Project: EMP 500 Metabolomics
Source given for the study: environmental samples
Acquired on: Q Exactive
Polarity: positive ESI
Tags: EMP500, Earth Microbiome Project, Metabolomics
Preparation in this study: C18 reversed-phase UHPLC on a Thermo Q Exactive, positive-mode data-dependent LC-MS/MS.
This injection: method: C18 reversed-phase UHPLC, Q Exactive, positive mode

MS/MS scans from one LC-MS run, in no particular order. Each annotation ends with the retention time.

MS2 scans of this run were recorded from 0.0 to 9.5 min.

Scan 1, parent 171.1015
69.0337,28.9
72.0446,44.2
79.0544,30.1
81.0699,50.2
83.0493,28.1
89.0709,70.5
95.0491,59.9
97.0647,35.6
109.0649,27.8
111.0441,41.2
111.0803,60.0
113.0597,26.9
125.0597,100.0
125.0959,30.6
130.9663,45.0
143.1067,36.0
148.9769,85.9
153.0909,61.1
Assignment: Ion C9H15O3+, likely [M+H]+ of C9H14O3; structure open. (p = 0.96). It comes off at 0.5 min.
Peak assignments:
- m/z 69.0337 C4H5O+
- m/z 79.0544 C6H7+
- m/z 81.0699 C6H9+
- m/z 83.0493 C5H7O+
- m/z 95.0491 C6H7O+
- m/z 97.0647 C6H9O+
- m/z 109.0649 C7H9O+
- m/z 111.0441 C6H7O2+
- m/z 111.0803 C7H11O+
- m/z 113.0597 C6H9O2+
- m/z 125.0597 C7H9O2+
- m/z 125.0959 C8H13O+
- m/z 143.1067 C8H15O2+
- m/z 153.0909 C9H13O2+

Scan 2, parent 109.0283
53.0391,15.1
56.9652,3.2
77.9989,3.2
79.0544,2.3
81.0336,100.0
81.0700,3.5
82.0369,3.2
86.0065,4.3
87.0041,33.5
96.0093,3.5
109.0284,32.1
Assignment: Composition C6H5O2+; not identified further. (p = 1.00). It comes off at 0.9 min.
Peak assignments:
- m/z 53.0391 C4H5+
- m/z 81.0336 C5H5O+
- m/z 109.0284 precursor
Possible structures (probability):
- 1,4-benzoquinone, O=C1C=CC(=O)C=C1 as [M+H]+ 27%
- 5-Hydroxymethyl-2-furancarboxaldehyde, O=Cc1ccc(CO)o1 as [M+H-H2O]+ 10%
- 1,2-Benzoquinone, O=C1C=CC=CC1=O as [M+H]+ 6%
- none of these 57%

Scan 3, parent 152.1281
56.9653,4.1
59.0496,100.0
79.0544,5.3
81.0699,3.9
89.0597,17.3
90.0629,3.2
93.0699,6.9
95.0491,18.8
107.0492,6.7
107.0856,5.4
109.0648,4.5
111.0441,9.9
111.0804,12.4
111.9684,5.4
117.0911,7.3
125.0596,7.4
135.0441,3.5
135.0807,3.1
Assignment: Ion C6H18NO3+, likely [M+NH4]+ of C6H14O3; structure open. Likely class: Organooxygen compounds. (p = 0.98). It comes off at 0.6 min.
Peak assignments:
- m/z 59.0496 C3H7O+
- m/z 89.0597 C4H9O2+
- m/z 117.0911 C6H13O2+

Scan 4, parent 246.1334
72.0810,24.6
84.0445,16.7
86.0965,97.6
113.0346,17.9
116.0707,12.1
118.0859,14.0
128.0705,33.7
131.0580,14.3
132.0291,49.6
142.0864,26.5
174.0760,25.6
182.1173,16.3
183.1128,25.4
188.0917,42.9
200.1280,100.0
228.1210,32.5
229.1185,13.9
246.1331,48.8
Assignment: Ion C11H20NO5+, likely [M+H]+ of C11H19NO5; structure open. Likely class: Carboxylic acids and derivatives. (p = 0.95). It comes off at 0.4 min.
Peak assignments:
- m/z 72.0810 C4H10N+
- m/z 84.0445 C4H6NO+
- m/z 86.0965 C5H12N+
- m/z 116.0707 C5H10NO2+
- m/z 118.0859 C5H12NO2+
- m/z 128.0705 C6H10NO2+
- m/z 132.0291 C4H6NO4+
- m/z 142.0864 C7H12NO2+
- m/z 174.0760 C7H12NO4+
- m/z 182.1173 C10H16NO2+
- m/z 188.0917 C8H14NO4+
- m/z 200.1280 C10H18NO3+
- m/z 246.1331 precursor
Possible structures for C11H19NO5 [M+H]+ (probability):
- CC(=O)CC(NC(CC(C)C)C(=O)O)C(=O)O (in silico) 13%
- CC(C)CC(C(=O)O)N1CC(O)CC1C(=O)O 8%
- none of these 79%

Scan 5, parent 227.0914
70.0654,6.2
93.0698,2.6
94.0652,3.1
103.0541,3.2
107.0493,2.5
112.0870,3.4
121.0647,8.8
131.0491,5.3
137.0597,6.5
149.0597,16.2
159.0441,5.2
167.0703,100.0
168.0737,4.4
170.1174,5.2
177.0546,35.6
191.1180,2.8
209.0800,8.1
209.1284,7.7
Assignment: Ion C11H15O5+, likely [M+H]+ of C11H14O5; structure open. (p = 0.97). It comes off at 0.4 min.
Peak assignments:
- m/z 121.0647 C8H9O+
- m/z 131.0491 C9H7O+
- m/z 137.0597 C8H9O2+
- m/z 149.0597 C9H9O2+
- m/z 159.0441 C10H7O2+
- m/z 167.0703 C9H11O3+
- m/z 177.0546 C10H9O3+
- m/z 209.0800 C11H13O4+

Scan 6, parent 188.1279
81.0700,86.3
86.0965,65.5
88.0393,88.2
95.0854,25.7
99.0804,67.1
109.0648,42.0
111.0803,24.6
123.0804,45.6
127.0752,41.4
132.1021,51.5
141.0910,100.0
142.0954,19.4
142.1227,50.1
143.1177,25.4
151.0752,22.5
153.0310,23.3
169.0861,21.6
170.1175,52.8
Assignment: Composition C9H18NO3+; not identified further. (p = 1.00). It comes off at 0.6 min.
Peak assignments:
- m/z 81.0700 C6H9+
- m/z 86.0965 C5H12N+
- m/z 88.0393 C3H6NO2+
- m/z 95.0854 C7H11+
- m/z 99.0804 C6H11O+
- m/z 109.0648 C7H9O+
- m/z 111.0803 C7H11O+
- m/z 123.0804 C8H11O+
- m/z 127.0752 C7H11O2+
- m/z 132.1021 C6H14NO2+
- m/z 141.0910 C8H13O2+
- m/z 142.1227 C8H16NO+
- m/z 170.1175 C9H16NO2+

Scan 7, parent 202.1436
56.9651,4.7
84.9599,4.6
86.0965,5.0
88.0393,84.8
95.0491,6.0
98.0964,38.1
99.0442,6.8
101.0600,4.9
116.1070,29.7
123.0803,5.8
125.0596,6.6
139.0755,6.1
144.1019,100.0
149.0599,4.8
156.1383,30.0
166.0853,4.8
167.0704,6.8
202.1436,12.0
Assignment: Ion C10H20NO3+, likely [M+H]+ of C10H19NO3; structure open. Likely class: Carboxylic acids and derivatives. (p = 0.97). It comes off at 0.5 min.
Peak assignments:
- m/z 86.0965 C5H12N+
- m/z 88.0393 C3H6NO2+
- m/z 95.0491 C6H7O+
- m/z 98.0964 C6H12N+
- m/z 99.0442 C5H7O2+
- m/z 101.0600 C5H9O2+
- m/z 116.1070 C6H14NO+
- m/z 123.0803 C8H11O+
- m/z 125.0596 C7H9O2+
- m/z 139.0755 C8H11O2+
- m/z 144.1019 C7H14NO2+
- m/z 156.1383 C9H18NO+
- m/z 202.1436 precursor
Possible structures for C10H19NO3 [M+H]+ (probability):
- CC(=O)CCNC(CC(C)C)C(=O)O (in silico) 19%
- N-(5-Methyl-3-oxohexyl)alanine, CC(C)CC(=O)CCNC(C)C(=O)O 4%
- none of these 77%

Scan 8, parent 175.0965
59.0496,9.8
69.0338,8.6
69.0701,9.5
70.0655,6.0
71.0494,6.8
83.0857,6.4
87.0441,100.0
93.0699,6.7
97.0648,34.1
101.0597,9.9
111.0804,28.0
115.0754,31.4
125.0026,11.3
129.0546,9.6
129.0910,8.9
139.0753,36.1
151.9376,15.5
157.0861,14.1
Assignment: Ion C8H15O4+, likely [M+H]+ of C8H14O4; structure open. (p = 0.83). It comes off at 0.4 min.
Peak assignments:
- m/z 59.0496 C3H7O+
- m/z 69.0338 C4H5O+
- m/z 69.0701 C5H9+
- m/z 71.0494 C4H7O+
- m/z 83.0857 C6H11+
- m/z 87.0441 C4H7O2+
- m/z 93.0699 C7H9+
- m/z 97.0648 C6H9O+
- m/z 101.0597 C5H9O2+
- m/z 111.0804 C7H11O+
- m/z 115.0754 C6H11O2+
- m/z 129.0546 C6H9O3+
- m/z 129.0910 C7H13O2+
- m/z 139.0753 C8H11O2+
- m/z 157.0861 C8H13O3+

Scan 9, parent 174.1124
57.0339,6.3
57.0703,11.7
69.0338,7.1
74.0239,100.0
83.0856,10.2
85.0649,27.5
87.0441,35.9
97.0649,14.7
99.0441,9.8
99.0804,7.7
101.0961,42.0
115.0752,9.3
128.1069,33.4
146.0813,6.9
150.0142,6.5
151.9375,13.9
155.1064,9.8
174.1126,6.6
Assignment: Ion C8H16NO3+, likely [M+H]+ of C8H15NO3; structure open. Likely class: Carboxylic acids and derivatives. (p = 0.99). It comes off at 0.6 min.
Peak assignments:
- m/z 57.0339 C3H5O+
- m/z 57.0703 C4H9+
- m/z 69.0338 C4H5O+
- m/z 74.0239 C2H4NO2+
- m/z 83.0856 C6H11+
- m/z 85.0649 C5H9O+
- m/z 87.0441 C4H7O2+
- m/z 97.0649 C6H9O+
- m/z 99.0441 C5H7O2+
- m/z 99.0804 C6H11O+
- m/z 101.0961 C6H13O+
- m/z 115.0752 C6H11O2+
- m/z 128.1069 C7H14NO+
- m/z 146.0813 C6H12NO3+
- m/z 174.1126 precursor
Possible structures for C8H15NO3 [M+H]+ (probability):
- 2-amino-4-oxooctanoic acid, CCCCC(=O)CC(N)C(=O)O 12%
- CC(C)CC(=O)CC(N)C(=O)O (in silico) 4%
- none of these 84%

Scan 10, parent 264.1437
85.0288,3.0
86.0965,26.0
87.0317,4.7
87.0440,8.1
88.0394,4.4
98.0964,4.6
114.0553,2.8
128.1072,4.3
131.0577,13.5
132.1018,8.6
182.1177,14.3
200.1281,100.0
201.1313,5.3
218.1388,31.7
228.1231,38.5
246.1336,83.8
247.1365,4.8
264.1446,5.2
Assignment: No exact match. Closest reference: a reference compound, CC(C)CC(NC(C=O)C(O)C(O)C(O)CO)C(=O)O ([M+H]+ 294.1547), shifted by -30.0106 (-CH2O). Likely C11H21NO6, observed as [M+H]+. The formula is firmer than the structure. It comes off at 0.4 min.
Peak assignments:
- m/z 85.0288 C4H5O2+
- m/z 86.0965 C5H12N+
- m/z 87.0440 C4H7O2+
- m/z 88.0394 C3H6NO2+
- m/z 98.0964 C6H12N+
- m/z 114.0553 C5H8NO2+
- m/z 128.1072 C7H14NO+
- m/z 132.1018 C6H14NO2+
- m/z 182.1177 C10H16NO2+
- m/z 200.1281 C10H18NO3+
- m/z 218.1388 C10H20NO4+
- m/z 228.1231 C11H18NO4+
- m/z 246.1336 C11H20NO5+
- m/z 264.1446 precursor

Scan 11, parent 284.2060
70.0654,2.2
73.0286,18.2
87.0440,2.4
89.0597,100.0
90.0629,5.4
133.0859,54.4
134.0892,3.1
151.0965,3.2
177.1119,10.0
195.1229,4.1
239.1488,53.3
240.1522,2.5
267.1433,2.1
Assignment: Ion C12H30NO6+, likely [M+NH4]+ of C12H26O6; structure open. Likely class: Organooxygen compounds. (p = 0.92). It comes off at 0.7 min.
Peak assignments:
- m/z 73.0286 C3H5O2+
- m/z 89.0597 C4H9O2+
- m/z 133.0859 C6H13O3+
- m/z 195.1229 C8H19O5+
- m/z 239.1488 C10H23O6+
Possible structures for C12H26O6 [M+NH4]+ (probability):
- 3,6,9,12,15-Pentaoxaheptadecan-1-ol, CCOCCOCCOCCOCCOCCO 54%
- none of these 46%

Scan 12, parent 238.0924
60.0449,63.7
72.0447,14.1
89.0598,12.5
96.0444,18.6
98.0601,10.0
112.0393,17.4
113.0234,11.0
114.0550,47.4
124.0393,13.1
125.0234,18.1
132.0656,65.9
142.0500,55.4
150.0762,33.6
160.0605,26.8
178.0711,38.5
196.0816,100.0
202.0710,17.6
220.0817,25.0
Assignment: Composition C8H16NO7+; not identified further. Likely class: Carboxylic acids and derivatives. (p = 1.00). It comes off at 0.3 min.
Peak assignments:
- m/z 60.0449 C2H6NO+
- m/z 72.0447 C3H6NO+
- m/z 89.0598 C4H9O2+
- m/z 96.0444 C5H6NO+
- m/z 98.0601 C5H8NO+
- m/z 112.0393 C5H6NO2+
- m/z 113.0234 C5H5O3+
- m/z 114.0550 C5H8NO2+
- m/z 124.0393 C6H6NO2+
- m/z 125.0234 C6H5O3+
- m/z 132.0656 C5H10NO3+
- m/z 142.0500 C6H8NO3+
- m/z 150.0762 C5H12NO4+
- m/z 160.0605 C6H10NO4+
- m/z 178.0711 C6H12NO5+
- m/z 196.0816 C6H14NO6+
- m/z 202.0710 C8H12NO5+
- m/z 220.0817 C8H14NO6+

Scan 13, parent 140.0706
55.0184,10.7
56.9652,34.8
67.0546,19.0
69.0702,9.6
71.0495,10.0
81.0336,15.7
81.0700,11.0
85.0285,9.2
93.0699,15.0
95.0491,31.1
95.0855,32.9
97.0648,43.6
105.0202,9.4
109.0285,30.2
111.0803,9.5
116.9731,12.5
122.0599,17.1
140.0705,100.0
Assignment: Composition C7H10NO2+; not identified further. (p = 0.99). It comes off at 0.5 min.
Peak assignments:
- m/z 55.0184 C3H3O+
- m/z 67.0546 C5H7+
- m/z 69.0702 C5H9+
- m/z 71.0495 C4H7O+
- m/z 81.0336 C5H5O+
- m/z 81.0700 C6H9+
- m/z 85.0285 C4H5O2+
- m/z 95.0491 C6H7O+
- m/z 97.0648 C6H9O+
- m/z 109.0285 C6H5O2+
- m/z 122.0599 C7H8NO+
- m/z 140.0705 precursor
Possible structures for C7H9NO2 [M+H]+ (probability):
- Rolziracetam, O=C1CCC2CCC(=O)N12 8%
- 2-(methylamino)benzene-1,4-diol, CNc1cc(O)ccc1O 4%
- none of these 88%

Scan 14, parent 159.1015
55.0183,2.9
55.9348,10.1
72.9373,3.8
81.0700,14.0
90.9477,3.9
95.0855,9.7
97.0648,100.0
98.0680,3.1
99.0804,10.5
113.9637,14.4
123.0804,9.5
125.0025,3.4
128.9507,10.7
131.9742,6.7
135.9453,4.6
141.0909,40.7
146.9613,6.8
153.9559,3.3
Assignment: Ion C8H15O3+, likely [M+H]+ of C8H14O3; structure open. (p = 0.97). It comes off at 1.1 min.
Peak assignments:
- m/z 81.0700 C6H9+
- m/z 95.0855 C7H11+
- m/z 97.0648 C6H9O+
- m/z 99.0804 C6H11O+
- m/z 123.0804 C8H11O+
- m/z 141.0909 C8H13O2+

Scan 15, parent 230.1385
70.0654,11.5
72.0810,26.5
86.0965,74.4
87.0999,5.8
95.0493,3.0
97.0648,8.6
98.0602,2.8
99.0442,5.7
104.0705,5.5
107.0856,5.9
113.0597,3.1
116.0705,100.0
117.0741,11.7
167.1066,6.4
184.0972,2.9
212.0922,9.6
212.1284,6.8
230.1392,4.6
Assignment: Composition C11H20NO4+; not identified further. Likely class: Carboxylic acids and derivatives. (p = 1.00). It comes off at 0.9 min.
Peak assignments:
- m/z 70.0654 C4H8N+
- m/z 72.0810 C4H10N+
- m/z 86.0965 C5H12N+
- m/z 97.0648 C6H9O+
- m/z 99.0442 C5H7O2+
- m/z 104.0705 C4H10NO2+
- m/z 107.0856 C8H11+
- m/z 116.0705 C5H10NO2+
- m/z 167.1066 C10H15O2+
- m/z 212.1284 C11H18NO3+
- m/z 230.1392 precursor

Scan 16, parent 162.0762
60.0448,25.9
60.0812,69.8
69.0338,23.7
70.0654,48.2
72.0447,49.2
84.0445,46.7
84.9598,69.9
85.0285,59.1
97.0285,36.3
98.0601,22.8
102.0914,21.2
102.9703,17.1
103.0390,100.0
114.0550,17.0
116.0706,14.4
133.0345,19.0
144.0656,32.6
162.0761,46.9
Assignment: Composition C6H12NO4+; not identified further. (p = 1.00). It comes off at 0.2 min.
Peak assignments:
- m/z 60.0448 C2H6NO+
- m/z 60.0812 C3H10N+
- m/z 69.0338 C4H5O+
- m/z 70.0654 C4H8N+
- m/z 72.0447 C3H6NO+
- m/z 84.0445 C4H6NO+
- m/z 85.0285 C4H5O2+
- m/z 97.0285 C5H5O2+
- m/z 98.0601 C5H8NO+
- m/z 103.0390 C4H7O3+
- m/z 114.0550 C5H8NO2+
- m/z 116.0706 C5H10NO2+
- m/z 144.0656 C6H10NO3+
- m/z 162.0761 precursor
Possible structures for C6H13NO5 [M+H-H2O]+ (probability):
- Glucosamine, NC1C(O)OC(CO)C(O)C1O 14%
- 2-amino-6-(hydroxymethyl)oxane-3,4,5-triol, NC1OC(CO)C(O)C(O)C1O 11%
- 3-amino-3-deoxy-glucopyranose, NC1C(O)C(O)OC(CO)C1O 7%
- none of these 68%

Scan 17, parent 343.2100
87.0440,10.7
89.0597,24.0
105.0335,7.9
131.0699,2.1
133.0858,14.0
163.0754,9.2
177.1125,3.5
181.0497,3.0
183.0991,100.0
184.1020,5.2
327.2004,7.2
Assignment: Composition C16H32NaO6+; not identified further. (p = 0.97). It comes off at 0.9 min.
Peak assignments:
- m/z 87.0440 C4H7O2+
- m/z 89.0597 C4H9O2+
- m/z 105.0335 C7H5O+
- m/z 133.0858 C6H13O3+
- m/z 163.0754 C10H11O2+
- m/z 183.0991 C8H16NaO3+

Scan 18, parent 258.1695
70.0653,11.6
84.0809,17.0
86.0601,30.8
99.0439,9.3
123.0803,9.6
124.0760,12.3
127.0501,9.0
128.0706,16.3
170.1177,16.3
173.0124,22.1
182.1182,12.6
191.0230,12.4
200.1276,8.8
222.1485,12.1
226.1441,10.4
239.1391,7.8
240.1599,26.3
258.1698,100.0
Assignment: Composition C13H24NO4+; not identified further. (p = 0.98). It comes off at 0.5 min.
Peak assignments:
- m/z 70.0653 C4H8N+
- m/z 84.0809 C5H10N+
- m/z 86.0601 C4H8NO+
- m/z 99.0439 C5H7O2+
- m/z 123.0803 C8H11O+
- m/z 124.0760 C7H10NO+
- m/z 128.0706 C6H10NO2+
- m/z 170.1177 C9H16NO2+
- m/z 182.1182 C10H16NO2+
- m/z 200.1276 C10H18NO3+
- m/z 222.1485 C13H20NO2+
- m/z 226.1441 C12H20NO3+
- m/z 240.1599 C13H22NO3+
- m/z 258.1698 precursor

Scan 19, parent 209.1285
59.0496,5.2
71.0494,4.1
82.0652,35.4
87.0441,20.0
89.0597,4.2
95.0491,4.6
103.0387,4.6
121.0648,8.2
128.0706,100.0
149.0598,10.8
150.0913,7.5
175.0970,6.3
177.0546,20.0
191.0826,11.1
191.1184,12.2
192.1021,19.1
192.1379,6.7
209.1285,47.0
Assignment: Composition C11H17N2O2+; not identified further. (p = 0.91). It comes off at 0.5 min.
Peak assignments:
- m/z 59.0496 C3H7O+
- m/z 71.0494 C4H7O+
- m/z 82.0652 C5H8N+
- m/z 87.0441 C4H7O2+
- m/z 95.0491 C6H7O+
- m/z 121.0648 C8H9O+
- m/z 128.0706 C6H10NO2+
- m/z 149.0598 C9H9O2+
- m/z 150.0913 C9H12NO+
- m/z 191.1184 C11H15N2O+
- m/z 192.1021 C11H14NO2+
- m/z 209.1285 precursor

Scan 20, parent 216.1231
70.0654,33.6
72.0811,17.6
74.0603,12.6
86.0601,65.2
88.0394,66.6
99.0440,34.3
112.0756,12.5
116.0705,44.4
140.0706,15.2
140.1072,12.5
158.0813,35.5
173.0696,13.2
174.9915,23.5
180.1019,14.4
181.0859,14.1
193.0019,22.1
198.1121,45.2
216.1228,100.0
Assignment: Ion C10H18NO4+, likely [M+H]+ of C10H17NO4; structure open. (p = 0.89). It comes off at 0.4 min.
Peak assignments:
- m/z 70.0654 C4H8N+
- m/z 72.0811 C4H10N+
- m/z 74.0603 C3H8NO+
- m/z 86.0601 C4H8NO+
- m/z 88.0394 C3H6NO2+
- m/z 99.0440 C5H7O2+
- m/z 112.0756 C6H10NO+
- m/z 116.0705 C5H10NO2+
- m/z 140.0706 C7H10NO2+
- m/z 140.1072 C8H14NO+
- m/z 158.0813 C7H12NO3+
- m/z 180.1019 C10H14NO2+
- m/z 181.0859 C10H13O3+
- m/z 198.1121 C10H16NO3+
- m/z 216.1228 precursor

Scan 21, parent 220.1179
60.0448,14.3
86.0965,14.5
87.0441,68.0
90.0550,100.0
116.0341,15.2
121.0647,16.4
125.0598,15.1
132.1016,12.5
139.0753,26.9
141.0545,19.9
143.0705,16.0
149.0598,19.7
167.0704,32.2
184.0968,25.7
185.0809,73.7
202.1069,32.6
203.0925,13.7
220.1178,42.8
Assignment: Ion C9H18NO5+, likely [M+H]+ of C9H17NO5; structure open. (p = 0.96). It comes off at 0.5 min.
Peak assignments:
- m/z 60.0448 C2H6NO+
- m/z 86.0965 C5H12N+
- m/z 87.0441 C4H7O2+
- m/z 90.0550 C3H8NO2+
- m/z 116.0341 C4H6NO3+
- m/z 121.0647 C8H9O+
- m/z 125.0598 C7H9O2+
- m/z 132.1016 C6H14NO2+
- m/z 139.0753 C8H11O2+
- m/z 141.0545 C7H9O3+
- m/z 143.0705 C7H11O3+
- m/z 149.0598 C9H9O2+
- m/z 167.0704 C9H11O3+
- m/z 184.0968 C9H14NO3+
- m/z 185.0809 C9H13O4+
- m/z 202.1069 C9H16NO4+
- m/z 203.0925 C9H15O5+
- m/z 220.1178 precursor
Possible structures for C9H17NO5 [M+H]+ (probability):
- pantothenic acid, CC(C)(CO)C(O)C(=O)NCCC(=O)O 47%
- CC(C)(CO)C(O)C(=O)OCCC(N)=O 3%
- none of these 50%

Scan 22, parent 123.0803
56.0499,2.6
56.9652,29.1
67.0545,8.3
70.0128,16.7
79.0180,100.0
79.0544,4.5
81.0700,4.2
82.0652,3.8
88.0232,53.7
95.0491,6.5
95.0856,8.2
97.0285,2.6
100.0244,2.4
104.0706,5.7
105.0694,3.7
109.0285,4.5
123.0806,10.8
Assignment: Ion C8H11O+, likely [M+H]+ of C8H10O; structure open. (p = 0.97). It comes off at 0.7 min.
Peak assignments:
- m/z 67.0545 C5H7+
- m/z 79.0180 C5H3O+
- m/z 79.0544 C6H7+
- m/z 81.0700 C6H9+
- m/z 95.0491 C6H7O+
- m/z 95.0856 C7H11+
- m/z 123.0806 precursor

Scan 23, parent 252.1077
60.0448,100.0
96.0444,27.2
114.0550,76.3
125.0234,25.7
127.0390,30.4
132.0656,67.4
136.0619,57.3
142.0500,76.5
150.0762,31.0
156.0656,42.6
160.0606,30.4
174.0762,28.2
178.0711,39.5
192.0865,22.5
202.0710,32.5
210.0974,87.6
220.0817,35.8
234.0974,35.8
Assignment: Ion C9H18NO7+, likely [M+H]+ of C9H17NO7; structure open. (p = 0.96). It comes off at 0.3 min.
Peak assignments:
- m/z 60.0448 C2H6NO+
- m/z 96.0444 C5H6NO+
- m/z 114.0550 C5H8NO2+
- m/z 125.0234 C6H5O3+
- m/z 127.0390 C6H7O3+
- m/z 132.0656 C5H10NO3+
- m/z 142.0500 C6H8NO3+
- m/z 150.0762 C5H12NO4+
- m/z 156.0656 C7H10NO3+
- m/z 160.0606 C6H10NO4+
- m/z 174.0762 C7H12NO4+
- m/z 178.0711 C6H12NO5+
- m/z 192.0865 C7H14NO5+
- m/z 202.0710 C8H12NO5+
- m/z 210.0974 C7H16NO6+
- m/z 220.0817 C8H14NO6+
- m/z 234.0974 C9H16NO6+

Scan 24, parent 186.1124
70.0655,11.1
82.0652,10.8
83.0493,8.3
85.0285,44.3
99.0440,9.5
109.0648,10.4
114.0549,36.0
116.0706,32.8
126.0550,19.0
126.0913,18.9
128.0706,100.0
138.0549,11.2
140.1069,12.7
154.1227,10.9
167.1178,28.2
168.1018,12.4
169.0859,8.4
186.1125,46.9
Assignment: Ion C9H16NO3+, likely [M+H]+ of C9H15NO3; structure open. (p = 0.84). It comes off at 0.4 min.
Peak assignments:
- m/z 70.0655 C4H8N+
- m/z 82.0652 C5H8N+
- m/z 83.0493 C5H7O+
- m/z 85.0285 C4H5O2+
- m/z 99.0440 C5H7O2+
- m/z 109.0648 C7H9O+
- m/z 114.0549 C5H8NO2+
- m/z 116.0706 C5H10NO2+
- m/z 126.0550 C6H8NO2+
- m/z 126.0913 C7H12NO+
- m/z 128.0706 C6H10NO2+
- m/z 138.0549 C7H8NO2+
- m/z 140.1069 C8H14NO+
- m/z 168.1018 C9H14NO2+
- m/z 169.0859 C9H13O3+
- m/z 186.1125 precursor

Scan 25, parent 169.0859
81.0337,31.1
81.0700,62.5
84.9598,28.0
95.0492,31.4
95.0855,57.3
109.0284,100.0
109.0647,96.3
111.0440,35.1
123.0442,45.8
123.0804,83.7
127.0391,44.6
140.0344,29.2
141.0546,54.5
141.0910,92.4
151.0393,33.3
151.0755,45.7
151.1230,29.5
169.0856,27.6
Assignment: Ion C9H13O3+, likely [M+H]+ of C9H12O3; structure open. (p = 1.00). It comes off at 0.6 min.
Peak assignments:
- m/z 81.0337 C5H5O+
- m/z 81.0700 C6H9+
- m/z 95.0492 C6H7O+
- m/z 95.0855 C7H11+
- m/z 109.0284 C6H5O2+
- m/z 109.0647 C7H9O+
- m/z 111.0440 C6H7O2+
- m/z 123.0442 C7H7O2+
- m/z 123.0804 C8H11O+
- m/z 127.0391 C6H7O3+
- m/z 141.0546 C7H9O3+
- m/z 141.0910 C8H13O2+
- m/z 151.0755 C9H11O2+
- m/z 169.0856 precursor
Possible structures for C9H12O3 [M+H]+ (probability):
- Epoxyoxophorone, CC1(C)CC(=O)C2OC2(C)C1=O 16%
- 3-[(E)-pent-3-en-2-yl]oxolane-2,5-dione, CC=CC(C)C1CC(=O)OC1=O 3%
- none of these 81%
